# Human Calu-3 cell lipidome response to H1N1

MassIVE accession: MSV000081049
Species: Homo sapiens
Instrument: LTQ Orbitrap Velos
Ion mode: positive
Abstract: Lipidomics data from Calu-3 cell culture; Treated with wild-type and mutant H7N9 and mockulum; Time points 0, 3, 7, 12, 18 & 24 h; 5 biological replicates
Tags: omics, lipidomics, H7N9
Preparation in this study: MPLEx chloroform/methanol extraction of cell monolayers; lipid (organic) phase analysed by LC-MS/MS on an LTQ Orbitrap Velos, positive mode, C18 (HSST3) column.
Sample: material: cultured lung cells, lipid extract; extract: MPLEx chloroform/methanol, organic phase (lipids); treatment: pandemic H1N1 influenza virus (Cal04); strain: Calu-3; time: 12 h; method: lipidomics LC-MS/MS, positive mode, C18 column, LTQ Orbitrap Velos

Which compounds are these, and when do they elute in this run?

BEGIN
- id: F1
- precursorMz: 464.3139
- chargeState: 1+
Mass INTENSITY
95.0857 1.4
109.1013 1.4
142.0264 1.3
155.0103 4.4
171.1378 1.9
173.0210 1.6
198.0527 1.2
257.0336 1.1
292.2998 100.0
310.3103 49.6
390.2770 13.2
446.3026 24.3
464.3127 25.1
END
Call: [M+H]+ of LPE O-18:2, C23H46NO6P. Confidence 0.95. It comes off at 20.7 min.
Annotated peaks: 464.3127 = C23H47NO6P+ precursor | 446.3026 = C23H45NO5P+ (H2O lost) | 390.2770 = C20H41NO4P+ (C3H6O2 lost) | 310.3103 = C20H40NO+ | 292.2998 = C20H38N+ | 155.0103 = C3H8O5P+

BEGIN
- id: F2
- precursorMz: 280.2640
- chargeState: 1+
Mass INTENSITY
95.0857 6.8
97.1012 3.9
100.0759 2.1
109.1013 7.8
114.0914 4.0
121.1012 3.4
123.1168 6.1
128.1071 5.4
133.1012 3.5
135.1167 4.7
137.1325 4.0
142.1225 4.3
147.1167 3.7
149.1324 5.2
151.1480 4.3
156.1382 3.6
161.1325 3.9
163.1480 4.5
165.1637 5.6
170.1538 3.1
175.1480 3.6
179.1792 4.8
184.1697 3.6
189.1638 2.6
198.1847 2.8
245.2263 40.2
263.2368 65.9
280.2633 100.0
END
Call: Ion formula C18H34NO+; adduct and structure open. Confidence 1.00. It comes off at 19.7 min.
Annotated peaks: 280.2633 = C18H34NO+ precursor | 263.2368 = C18H31O+ (NH3 lost) | 245.2263 = C18H29+ (H2O + NH3 lost) | 198.1847 = C12H24NO+ (C6H10 lost) | 184.1697 = C11H22NO+ (C7H12 lost) | 179.1792 = C13H23+ | 170.1538 = C10H20NO+ | 165.1637 = C12H21+ | 163.1480 = C12H19+ | 156.1382 = C9H18NO+ | 151.1480 = C11H19+ | 149.1324 = C11H17+ | 147.1167 = C11H15+ | 142.1225 = C8H16NO+ | 137.1325 = C10H17+ | 135.1167 = C10H15+ | 133.1012 = C10H13+ | 128.1071 = C7H14NO+ | 123.1168 = C9H15+ | 121.1012 = C9H13+ | 114.0914 = C6H12NO+ | 109.1013 = C8H13+ | 97.1012 = C7H13+ | 95.0857 = C7H11+

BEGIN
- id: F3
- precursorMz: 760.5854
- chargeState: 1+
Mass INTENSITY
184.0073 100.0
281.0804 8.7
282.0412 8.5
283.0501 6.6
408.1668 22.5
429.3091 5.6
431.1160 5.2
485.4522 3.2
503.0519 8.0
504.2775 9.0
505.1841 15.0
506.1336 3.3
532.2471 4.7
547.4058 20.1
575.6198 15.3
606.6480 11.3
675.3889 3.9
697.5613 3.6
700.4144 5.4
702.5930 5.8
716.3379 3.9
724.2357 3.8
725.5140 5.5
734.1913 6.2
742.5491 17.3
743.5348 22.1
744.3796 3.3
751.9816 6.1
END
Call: Ion formula C42H83NO8P+; adduct and structure open. Confidence 0.95. It comes off at 18.8 min.
Annotated peaks: 742.5491 = C42H79O8P+•

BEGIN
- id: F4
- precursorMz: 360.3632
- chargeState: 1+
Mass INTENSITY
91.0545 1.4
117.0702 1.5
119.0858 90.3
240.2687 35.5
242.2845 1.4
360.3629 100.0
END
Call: Ion formula C25H46N+; adduct and structure open. Likely class: Benzene and substituted derivatives. Confidence 1.00. It comes off at 19.2 min.
Annotated peaks: 360.3629 = C25H46N+ precursor | 240.2687 = C16H34N+ | 119.0858 = C9H11+

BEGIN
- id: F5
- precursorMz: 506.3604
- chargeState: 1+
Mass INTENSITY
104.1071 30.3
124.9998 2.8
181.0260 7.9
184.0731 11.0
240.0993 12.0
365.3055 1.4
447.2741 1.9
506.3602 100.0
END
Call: [M+H]+ of LPC O-18:2, C26H52NO6P. Confidence 0.92. It comes off at 20.3 min.
Annotated peaks: 506.3602 = C26H53NO6P+ precursor | 365.3055 = C23H41O3+ | 240.0993 = C8H19NO5P+ | 184.0731 = C5H15NO4P+ | 181.0260 = C5H10O5P+ | 124.9998 = C2H6O4P+ | 104.1071 = C5H14NO+
